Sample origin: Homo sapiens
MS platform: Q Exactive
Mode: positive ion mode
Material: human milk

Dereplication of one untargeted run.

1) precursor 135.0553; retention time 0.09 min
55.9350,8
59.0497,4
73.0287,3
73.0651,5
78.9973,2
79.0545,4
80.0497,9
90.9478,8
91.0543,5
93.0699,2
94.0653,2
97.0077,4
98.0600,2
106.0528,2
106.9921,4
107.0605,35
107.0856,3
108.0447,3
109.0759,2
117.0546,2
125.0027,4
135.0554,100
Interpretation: Fragment formulas: 108.0447 C6H6NO+, 107.0605 C6H7N2+, 80.0497 C5H6N+, 79.0545 C6H7+. The ion is C7H7N2O+.

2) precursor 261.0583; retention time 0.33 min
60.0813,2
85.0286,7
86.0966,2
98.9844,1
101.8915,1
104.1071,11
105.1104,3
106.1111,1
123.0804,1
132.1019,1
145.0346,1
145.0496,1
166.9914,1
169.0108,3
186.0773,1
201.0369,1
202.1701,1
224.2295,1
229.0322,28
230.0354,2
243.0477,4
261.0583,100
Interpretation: Peaks explained: 243.0477 C8H12NaO7+, 229.0322 C7H10NaO7+, 201.0369 C6H10NaO6+, 169.0108 C5H6NaO5+, 85.0286 C4H5O2+. Likely formula C8H14O8 ([M+Na]+, ion C8H14NaO8+).
Possible structures for C8H14O8 [M+Na]+ (probability): 8% mucic acid dimethyl ester, COC(=O)C(O)C(O)C(O)C(O)C(=O)OC | 4% COC1(C(=O)O)OC(CO)C(O)C(O)C1O | 88% something else

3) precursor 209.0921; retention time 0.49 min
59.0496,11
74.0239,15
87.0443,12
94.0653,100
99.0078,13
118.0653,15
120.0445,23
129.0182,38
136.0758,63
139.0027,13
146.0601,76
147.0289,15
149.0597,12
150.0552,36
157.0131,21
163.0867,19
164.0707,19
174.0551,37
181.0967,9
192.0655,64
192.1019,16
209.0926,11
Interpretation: Losses: H3N (ammonia) to 192.0655. Tentative: Kynurenine (C10H12N2O3, [M+H]+), Nc1ccccc1C(=O)CC(N)C(=O)O, or a close isomer.

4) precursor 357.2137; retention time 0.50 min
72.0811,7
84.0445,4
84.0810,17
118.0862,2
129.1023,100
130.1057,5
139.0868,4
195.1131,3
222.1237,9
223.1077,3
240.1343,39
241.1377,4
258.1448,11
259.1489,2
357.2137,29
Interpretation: Main product ions: 240.1343 C11H18N3O3+, 129.1023 C6H13N2O+. The ion is C16H29N4O5+.
Possible structures (probability): 17% Glu-Lys-Val, CC(C)C(NC(=O)C(CCCCN)NC(=O)C(N)CCC(=O)O)C(=O)O as [M+H-H2O]+ | 11% CC(C)C(NC(=O)C(CCCCN)NC(=O)C1CCC(=O)N1)C(=O)O as [M+H]+ (in silico) | 72% something else

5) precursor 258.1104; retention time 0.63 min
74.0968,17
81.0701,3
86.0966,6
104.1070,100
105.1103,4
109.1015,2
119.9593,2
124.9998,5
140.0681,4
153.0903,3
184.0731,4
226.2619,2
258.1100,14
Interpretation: Fragment formulas: 104.1070 C5H14NO+, 74.0968 C4H12N+. The ion is C8H21NO6P+.

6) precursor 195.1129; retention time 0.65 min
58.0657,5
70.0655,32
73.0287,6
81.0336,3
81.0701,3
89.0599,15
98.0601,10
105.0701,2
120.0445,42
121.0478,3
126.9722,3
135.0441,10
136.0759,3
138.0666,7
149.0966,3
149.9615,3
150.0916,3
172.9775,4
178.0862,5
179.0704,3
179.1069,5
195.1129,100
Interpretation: Fragment formulas: 135.0441 C8H7O2+, 120.0445 C7H6NO+, 98.0601 C5H8NO+, 70.0655 C4H8N+. The ion is C10H15N2O2+.

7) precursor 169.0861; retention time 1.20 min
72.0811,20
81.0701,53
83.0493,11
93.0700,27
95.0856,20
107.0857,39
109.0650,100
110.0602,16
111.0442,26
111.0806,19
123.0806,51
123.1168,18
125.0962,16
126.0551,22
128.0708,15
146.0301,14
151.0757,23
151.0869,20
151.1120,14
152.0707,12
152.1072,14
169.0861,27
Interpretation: Fragment formulas: 123.0806 C8H11O+, 109.0650 C7H9O+, 107.0857 C8H11+, 81.0701 C6H9+. The ion is C9H13O3+.

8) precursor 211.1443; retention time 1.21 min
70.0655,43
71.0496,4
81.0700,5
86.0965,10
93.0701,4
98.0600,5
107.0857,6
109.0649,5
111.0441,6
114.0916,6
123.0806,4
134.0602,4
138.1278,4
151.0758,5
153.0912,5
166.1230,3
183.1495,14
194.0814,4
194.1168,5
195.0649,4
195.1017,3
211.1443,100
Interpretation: Fragments: 183.1495 C10H19N2O+, 86.0965 C5H12N+, 70.0655 C4H8N+. The ion is C11H19N2O2+. Class: Carboxylic acids and derivatives.

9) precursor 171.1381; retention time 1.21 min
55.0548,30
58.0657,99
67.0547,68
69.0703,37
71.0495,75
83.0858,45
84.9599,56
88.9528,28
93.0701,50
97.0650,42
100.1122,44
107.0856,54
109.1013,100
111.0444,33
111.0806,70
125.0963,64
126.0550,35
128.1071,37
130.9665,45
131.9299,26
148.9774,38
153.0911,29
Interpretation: Main product ions: 111.0806 C7H11O+, 109.1013 C8H13+, 71.0495 C4H7O+, 67.0547 C5H7+. Likely formula C10H18O2 ([M+H]+, ion C10H19O2+).

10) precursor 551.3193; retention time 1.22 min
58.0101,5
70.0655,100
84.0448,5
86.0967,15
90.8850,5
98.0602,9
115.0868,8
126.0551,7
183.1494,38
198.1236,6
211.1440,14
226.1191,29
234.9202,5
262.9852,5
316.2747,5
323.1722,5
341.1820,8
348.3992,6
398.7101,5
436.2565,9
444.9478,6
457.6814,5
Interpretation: Fragment formulas: 226.1191 C10H16N3O3+, 183.1494 C10H19N2O+, 86.0967 C5H12N+, 70.0655 C4H8N+. Likely formula C26H42N6O7 ([M+H]+, ion C26H43N6O7+).

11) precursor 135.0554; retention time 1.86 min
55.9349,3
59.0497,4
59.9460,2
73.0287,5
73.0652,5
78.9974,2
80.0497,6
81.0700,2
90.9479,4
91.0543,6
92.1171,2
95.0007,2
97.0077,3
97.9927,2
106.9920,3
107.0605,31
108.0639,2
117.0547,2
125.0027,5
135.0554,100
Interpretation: Fragment formulas: 107.0605 C6H7N2+, 80.0497 C5H6N+. The ion is C7H7N2O+.

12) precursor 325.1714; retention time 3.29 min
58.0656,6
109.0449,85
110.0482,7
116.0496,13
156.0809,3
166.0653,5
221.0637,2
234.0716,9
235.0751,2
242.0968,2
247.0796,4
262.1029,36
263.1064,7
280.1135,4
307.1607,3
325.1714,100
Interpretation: Peaks explained: 262.1029 C18H13FN+, 109.0449 C7H6F+. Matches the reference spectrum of Citalopram. Formula C20H21FN2O, ion [M+H]+, structure CN(C)CCCC1(c2ccc(F)cc2)OCc2cc(C#N)ccc21.

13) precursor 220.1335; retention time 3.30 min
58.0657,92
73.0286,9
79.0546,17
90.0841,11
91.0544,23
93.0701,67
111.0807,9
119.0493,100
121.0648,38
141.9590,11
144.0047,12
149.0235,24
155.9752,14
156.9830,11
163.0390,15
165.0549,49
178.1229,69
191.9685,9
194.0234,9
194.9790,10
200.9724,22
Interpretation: The ion is C13H18NO2+.

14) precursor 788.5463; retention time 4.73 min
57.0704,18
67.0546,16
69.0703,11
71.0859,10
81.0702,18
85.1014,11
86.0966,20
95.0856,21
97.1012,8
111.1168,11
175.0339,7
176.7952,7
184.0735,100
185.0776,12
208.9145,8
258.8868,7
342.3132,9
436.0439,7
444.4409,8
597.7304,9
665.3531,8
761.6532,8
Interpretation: Peaks explained: 184.0735 C5H15NO4P+, 95.0856 C7H11+, 86.0966 C5H12N+, 81.0702 C6H9+. Likely formula C42H78NO10P ([M+H]+, ion C42H79NO10P+).

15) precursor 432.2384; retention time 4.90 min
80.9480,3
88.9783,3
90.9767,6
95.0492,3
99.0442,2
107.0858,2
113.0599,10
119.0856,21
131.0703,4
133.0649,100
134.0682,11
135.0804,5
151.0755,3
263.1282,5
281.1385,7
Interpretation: Assigned ions: 133.0649 C9H9O+, 119.0856 C9H11+, 113.0599 C6H9O2+. Likely formula C24H30O6 ([M+NH4]+, ion C24H34NO6+).
Possible structures for C24H30O6 [M+NH4]+ (probability): 22% Dimethyldibenzylidene sorbitol, Cc1ccc(C2OC3COC(c4ccc(C)c(C)c4)OC3C(C(O)CO)O2)cc1C | 7% Cc1ccc(C2OCC(C(O)C(O)C3COC(c4ccc(C)c(C)c4)O3)O2)cc1C | 6% CCc1ccc(C2OC3COC(c4ccc(CC)cc4)OC3C(C(O)CO)O2)cc1 | 5% Cc1cc(C)cc(C2OC3COC(c4cc(C)cc(C)c4)OC3C(C(O)CO)O2)c1 | 60% something else

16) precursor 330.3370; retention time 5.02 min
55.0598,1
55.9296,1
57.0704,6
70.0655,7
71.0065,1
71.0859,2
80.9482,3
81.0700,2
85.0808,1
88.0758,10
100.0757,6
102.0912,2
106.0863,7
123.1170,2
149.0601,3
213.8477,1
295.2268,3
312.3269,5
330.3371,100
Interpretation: Fragment formulas: 312.3269 C20H42NO+, 123.1170 C9H15+, 81.0700 C6H9+, 71.0859 C5H11+, 57.0704 C4H9+. The ion is C20H44NO2+.

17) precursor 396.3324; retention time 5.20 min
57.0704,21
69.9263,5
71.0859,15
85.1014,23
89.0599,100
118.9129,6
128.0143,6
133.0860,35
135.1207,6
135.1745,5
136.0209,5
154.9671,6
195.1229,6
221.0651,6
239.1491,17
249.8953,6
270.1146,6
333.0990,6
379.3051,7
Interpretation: Fragments: 239.1491 C10H23O6+, 133.0860 C6H13O3+, 89.0599 C4H9O2+, 85.1014 C6H13+, 71.0859 C5H11+, 57.0704 C4H9+. Likely formula C20H42O6 ([M+NH4]+, ion C20H46NO6+).
Possible structures for C20H42O6 [M+NH4]+ (probability): 52% 2-[2-[2-[2-(2-decoxyethoxy)ethoxy]ethoxy]ethoxy]ethanol, CCCCCCCCCCOCCOCCOCCOCCOCCO | 6% CCCCC(C)CCCCOCCOCCOCCOCCOCCO | 5% CCCCCCC(C)CCOCCOCCOCCOCCOCCO | 4% CC(C)CCCCCCCOCCOCCOCCOCCOCCO | 4% CCCCCC(C)CCCOCCOCCOCCOCCOCCO | 29% something else

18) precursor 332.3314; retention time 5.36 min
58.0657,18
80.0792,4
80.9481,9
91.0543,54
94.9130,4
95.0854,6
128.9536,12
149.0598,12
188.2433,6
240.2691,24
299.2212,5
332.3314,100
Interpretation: Fragments: 240.2691 C16H34N+, 91.0543 C7H7+, 58.0657 C3H8N+. Benzyl-dimethyl-tetradecylammonium, CCCCCCCCCCCCCC[N+](C)(C)Cc1ccccc1 or a close isomer (C23H42N, [M]+).
Possible structures for C23H42N [M]+ (probability): 91% Benzyl-dimethyl-tetradecylammonium, CCCCCCCCCCCCCC[N+](C)(C)Cc1ccccc1 | 9% something else

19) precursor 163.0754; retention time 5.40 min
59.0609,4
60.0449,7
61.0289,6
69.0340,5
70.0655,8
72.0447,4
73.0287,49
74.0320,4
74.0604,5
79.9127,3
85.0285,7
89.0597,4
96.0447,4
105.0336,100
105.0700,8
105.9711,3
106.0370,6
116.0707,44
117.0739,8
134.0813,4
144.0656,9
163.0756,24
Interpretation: Fragment formulas: 105.0336 C7H5O+, 73.0287 C3H5O2+. The ion is C10H11O2+. Possibly formed in the source.

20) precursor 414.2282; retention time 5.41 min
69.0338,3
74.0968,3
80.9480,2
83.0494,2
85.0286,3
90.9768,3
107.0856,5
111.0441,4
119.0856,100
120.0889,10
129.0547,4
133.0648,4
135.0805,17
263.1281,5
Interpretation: Fragment formulas: 135.0805 C9H11O+, 119.0856 C9H11+. Likely formula C24H28O5 ([M+NH4]+, ion C24H32NO5+).

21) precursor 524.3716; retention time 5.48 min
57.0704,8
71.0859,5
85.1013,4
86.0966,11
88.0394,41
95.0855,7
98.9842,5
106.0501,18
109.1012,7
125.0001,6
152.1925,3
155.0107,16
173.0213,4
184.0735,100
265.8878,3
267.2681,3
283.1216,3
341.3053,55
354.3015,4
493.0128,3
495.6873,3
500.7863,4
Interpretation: Main product ions: 341.3053 C21H41O3+, 184.0735 C5H15NO4P+, 88.0394 C3H6NO2+. The ion is C26H55NO7P+. Class: Glycerophospholipids.

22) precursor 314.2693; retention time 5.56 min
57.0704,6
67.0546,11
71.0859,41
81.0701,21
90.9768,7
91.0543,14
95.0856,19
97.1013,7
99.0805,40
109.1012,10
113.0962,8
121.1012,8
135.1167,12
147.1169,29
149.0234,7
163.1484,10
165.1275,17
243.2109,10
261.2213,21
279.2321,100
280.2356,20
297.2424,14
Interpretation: Peaks explained: 279.2321 C18H31O2+, 99.0805 C6H11O+, 71.0859 C5H11+. The ion is C18H36NO3+. Class: Fatty Acyls.

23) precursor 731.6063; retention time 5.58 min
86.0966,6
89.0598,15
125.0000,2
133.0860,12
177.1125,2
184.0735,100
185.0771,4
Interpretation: Fragments: 184.0735 C5H15NO4P+, 86.0966 C5H12N+. Level 3: SM 36:1;O2 | C41H83N2O6P | [M+H]+. Sum composition; the individual chains are not resolved.

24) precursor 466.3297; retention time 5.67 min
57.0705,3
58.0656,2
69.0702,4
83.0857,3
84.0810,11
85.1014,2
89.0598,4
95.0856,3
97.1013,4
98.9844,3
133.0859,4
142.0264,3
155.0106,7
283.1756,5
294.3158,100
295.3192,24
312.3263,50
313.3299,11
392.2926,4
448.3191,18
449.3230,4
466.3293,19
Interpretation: Main product ions: 448.3191 C23H47NO5P+, 312.3263 C20H42NO+, 294.3158 C20H40N+, 84.0810 C5H10N+. Likely formula C23H48NO6P ([M+H]+, ion C23H49NO6P+).

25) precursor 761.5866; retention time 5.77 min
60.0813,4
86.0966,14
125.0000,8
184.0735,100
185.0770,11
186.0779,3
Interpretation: Unknown.
